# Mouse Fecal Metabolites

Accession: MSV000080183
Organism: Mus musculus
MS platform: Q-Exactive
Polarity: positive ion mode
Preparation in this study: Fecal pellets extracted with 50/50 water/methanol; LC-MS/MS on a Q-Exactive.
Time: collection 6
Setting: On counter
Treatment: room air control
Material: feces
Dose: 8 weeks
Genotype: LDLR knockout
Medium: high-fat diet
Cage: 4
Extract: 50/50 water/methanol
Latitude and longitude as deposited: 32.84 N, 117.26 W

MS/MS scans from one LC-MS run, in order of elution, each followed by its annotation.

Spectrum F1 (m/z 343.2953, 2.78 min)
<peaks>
picco 67.055: 26
picco 69.070: 57 = C5H9+
picco 70.065: 25
picco 72.081: 75 = C4H10N+
picco 81.070: 44 = C6H9+
picco 83.086: 42 = C6H11+
picco 86.096: 61 = C5H12N+
picco 95.085: 28
picco 107.085: 38 = C8H11+
picco 109.101: 330 = C8H13+
picco 119.085: 27
picco 123.081: 26
picco 126.128: 142 = C8H16N+
picco 127.112: 441 = C8H15O+
picco 128.115: 29
picco 128.143: 35 = C8H18N+
picco 131.085: 29
picco 135.080: 25
picco 140.143: 255 = C9H18N+
picco 144.138: 75 = C8H18NO+
picco 157.101: 27
picco 158.154: 833 = C9H20NO+
picco 159.157: 58
picco 168.138: 59 = C10H18NO+
picco 170.154: 95 = C10H20NO+
picco 177.128: 41 = C12H17O+
picco 186.149: 138 = C10H20NO2+
picco 193.159: 80
picco 219.137: 58
picco 281.189: 26
picco 309.183: 34
picco 325.284: 29
picco 343.295: 999 = C19H39N2O3+ (precursor)
</peaks>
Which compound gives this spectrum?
Best ion formula, uncertain: C19H39N2O3+.

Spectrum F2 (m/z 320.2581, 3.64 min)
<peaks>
picco 55.055: 43 = C4H7+
picco 58.066: 141 = C3H8N+
picco 67.055: 30 = C5H7+
picco 81.071: 58 = C6H9+
picco 83.086: 59 = C6H11+
picco 91.054: 519 = C7H7+
picco 92.058: 41
picco 93.071: 49 = C7H9+
picco 95.086: 65 = C7H11+
picco 105.070: 32 = C8H9+
picco 107.087: 70 = C8H11+
picco 109.102: 25 = C8H13+
picco 119.087: 71
picco 121.103: 44
picco 123.118: 45
picco 124.077: 63
picco 126.023: 40
picco 126.092: 35 = C7H12NO+
picco 131.086: 25 = C10H11+
picco 133.102: 26 = C10H13+
picco 135.082: 41
picco 147.119: 50
picco 149.134: 43
picco 159.119: 47
picco 171.119: 24
picco 173.134: 32
picco 187.150: 24
picco 197.099: 54
picco 228.196: 297 = C13H26NO2+
picco 229.202: 56
picco 239.183: 41
picco 257.194: 72
picco 269.126: 51
picco 303.166: 28
picco 303.200: 77
picco 320.258: 999 = C20H34NO2+ (precursor)
</peaks>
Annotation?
Likely formula C20H34NO2 ([M]+, ion C20H34NO2+).
Chance of each structure for C20H34NO2 [M]+: C[N+](C)(CCCCCCCCCCC(=O)O)Cc1ccccc1 (in silico): 0.17 | none of these: 0.83

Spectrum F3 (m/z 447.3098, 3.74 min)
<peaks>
picco 81.070: 530 = C6H9+
picco 85.065: 231 = C5H9O+
picco 93.070: 243 = C7H9+
picco 95.085: 554 = C7H11+
picco 99.082: 266 = C6H11O+
picco 105.070: 289 = C8H9+
picco 107.087: 485 = C8H11+
picco 109.102: 385 = C8H13+
picco 119.086: 299 = C9H11+
picco 121.101: 346 = C9H13+
picco 123.082: 252
picco 133.101: 390 = C10H13+
picco 135.119: 217
picco 145.101: 411 = C11H13+
picco 147.119: 494
picco 157.103: 214
picco 159.117: 471 = C12H15+
picco 161.132: 277 = C12H17+
picco 171.117: 255 = C13H15+
picco 173.135: 311
picco 185.133: 233 = C14H17+
picco 199.151: 227
picco 243.092: 224
picco 253.195: 533 = C19H25+
picco 255.210: 426 = C19H27+
picco 269.189: 339 = C19H25O+
picco 271.205: 999 = C19H27O+
picco 287.200: 259 = C19H27O2+
picco 299.236: 457 = C21H31O+
picco 378.154: 391
picco 393.280: 249 = C27H37O2+
picco 395.294: 363
picco 411.298: 504
picco 413.305: 291
picco 429.301: 813 = C27H41O4+
picco 430.304: 277
</peaks>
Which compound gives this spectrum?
Best ion formula, uncertain: C27H43O5+.

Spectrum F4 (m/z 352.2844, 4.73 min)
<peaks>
picco 81.070: 66 = C6H9+
picco 85.065: 140 = C5H9O+
picco 93.070: 41
picco 95.085: 86 = C7H11+
picco 105.070: 39 = C8H9+
picco 107.086: 66
picco 109.101: 56 = C8H13+
picco 121.101: 94 = C9H13+
picco 131.086: 57 = C10H11+
picco 133.101: 95
picco 135.117: 59 = C10H15+
picco 145.101: 61 = C11H13+
picco 147.117: 126 = C11H15+
picco 149.132: 78
picco 151.112: 176
picco 157.101: 60 = C12H13+
picco 159.117: 120 = C12H15+
picco 161.132: 90 = C12H17+
picco 171.116: 58 = C13H15+
picco 173.132: 93
picco 185.132: 71 = C14H17+
picco 187.148: 66
picco 189.128: 39 = C13H17O+
picco 199.148: 98
picco 211.148: 63
picco 225.164: 53
picco 241.195: 46 = C18H25+
picco 255.210: 44 = C19H27+
picco 273.220: 57
picco 281.226: 383 = C21H29+
picco 282.229: 91
picco 299.236: 999 = C21H31O+
picco 300.239: 266
picco 317.247: 797 = C21H33O2+
picco 318.250: 203
picco 352.284: 286 = C21H38NO3+ (precursor)
</peaks>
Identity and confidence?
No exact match. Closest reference: cholestan-6-oxo-3,5-diol (LMST01010126), CC(C)CCCC(C)C1CCC2C3CC(=O)C4(O)CC(O)CCC4(C)C3CCC12C ([M+NH4]+ 436.3785), shifted by -84.0939 (-C6H12). Likely C21H34O3, observed as [M+NH4]+. Treat the relationship as a lead only.

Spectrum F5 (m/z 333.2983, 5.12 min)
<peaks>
picco 55.055: 272 = C4H7+
picco 57.034: 896 = C3H5O+
picco 57.070: 450 = C4H9+
picco 67.054: 174 = C5H7+
picco 69.070: 856 = C5H9+
picco 71.086: 469 = C5H11+
picco 75.044: 948 = C3H7O2+
picco 81.070: 368 = C6H9+
picco 83.086: 813 = C6H11+
picco 85.101: 314 = C6H13+
picco 89.060: 237
picco 93.055: 999 = C3H9O3+
picco 93.070: 197 = C7H9+
picco 95.085: 357 = C7H11+
picco 97.101: 996 = C7H13+
picco 105.070: 175 = C8H9+
picco 107.086: 212 = C8H11+
picco 109.101: 301 = C8H13+
picco 111.117: 497 = C8H15+
picco 119.086: 179 = C9H11+
picco 121.101: 234 = C9H13+
picco 123.117: 198 = C9H15+
picco 125.133: 149 = C9H17+
picco 133.101: 213 = C10H13+
picco 135.117: 149 = C10H15+
picco 145.101: 185
picco 147.117: 166 = C11H15+
picco 151.112: 146 = C10H15O+
picco 159.117: 147
picco 201.164: 289
picco 219.141: 168
picco 253.195: 130
picco 271.210: 174
picco 287.200: 139
picco 299.199: 179
picco 317.211: 299
</peaks>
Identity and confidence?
Likely formula C19H40O4 ([M+H]+, ion C19H41O4+).
Chance of each structure for C19H40O4 [M+H]+: 1-O-(1-hydroxyhexadecyl)-glycerol, CCCCCCCCCCCCCCCC(O)OCC(O)CO: 0.07 | 1-O-(2R-hydroxy-hexadecyl)-glycerol, CCCCCCCCCCCCCCC(O)COCC(O)CO: 0.04 | none of these: 0.89

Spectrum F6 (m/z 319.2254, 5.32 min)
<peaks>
picco 55.055: 123 = C4H7+
picco 67.054: 274 = C5H7+
picco 69.070: 212 = C5H9+
picco 71.086: 999 = C5H11+
picco 79.054: 215 = C6H7+
picco 81.070: 354 = C6H9+
picco 83.086: 131 = C6H11+
picco 91.054: 350 = C7H7+
picco 93.070: 316 = C7H9+
picco 95.086: 262 = C7H11+
picco 99.080: 550 = C6H11O+
picco 105.070: 260 = C8H9+
picco 107.086: 225 = C8H11+
picco 109.102: 178 = C8H13+
picco 111.080: 218 = C7H11O+
picco 117.070: 333 = C9H9+
picco 119.086: 390 = C9H11+
picco 121.065: 126 = C8H9O+
picco 121.101: 187 = C9H13+
picco 129.070: 173 = C10H9+
picco 131.086: 293 = C10H11+
picco 133.101: 225 = C10H13+
picco 143.086: 215 = C11H11+
picco 145.101: 264 = C11H13+
picco 147.117: 151 = C11H15+
picco 151.112: 302 = C10H15O+
picco 157.101: 204 = C12H13+
picco 159.117: 134 = C12H15+
picco 169.101: 250
picco 185.133: 179
picco 187.112: 224 = C13H15O+
picco 203.143: 144
picco 205.123: 126
picco 217.159: 120 = C15H21O+
picco 301.216: 201 = C20H29O2+
picco 319.224: 204 = C20H31O3+ (precursor)
</peaks>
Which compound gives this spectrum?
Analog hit: FA 20:4;O | [M+H-H2O]+ | delta +15.9949 | +O. That gives C20H31O3+. The scaffold is a hypothesis.

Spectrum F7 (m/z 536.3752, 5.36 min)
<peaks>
picco 60.081: 45 = C3H10N+
picco 86.096: 164 = C5H12N+
picco 89.060: 40
picco 104.107: 691 = C5H14NO+
picco 105.110: 36
picco 125.000: 62 = C2H6O4P+
picco 184.073: 999 = C5H15NO4P+
picco 185.077: 52
picco 518.361: 38
picco 536.371: 91 = C27H55NO7P+ (precursor)
</peaks>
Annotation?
Likely formula C27H54NO7P ([M+H]+, ion C27H55NO7P+).
Chance of each structure for C27H54NO7P [M+H]+: CCCCCCC1CC1CCCCCCCCCC(=O)OCC(O)COP(=O)([O-])OCC[N+](C)(C)C: 0.13 | none of these: 0.87
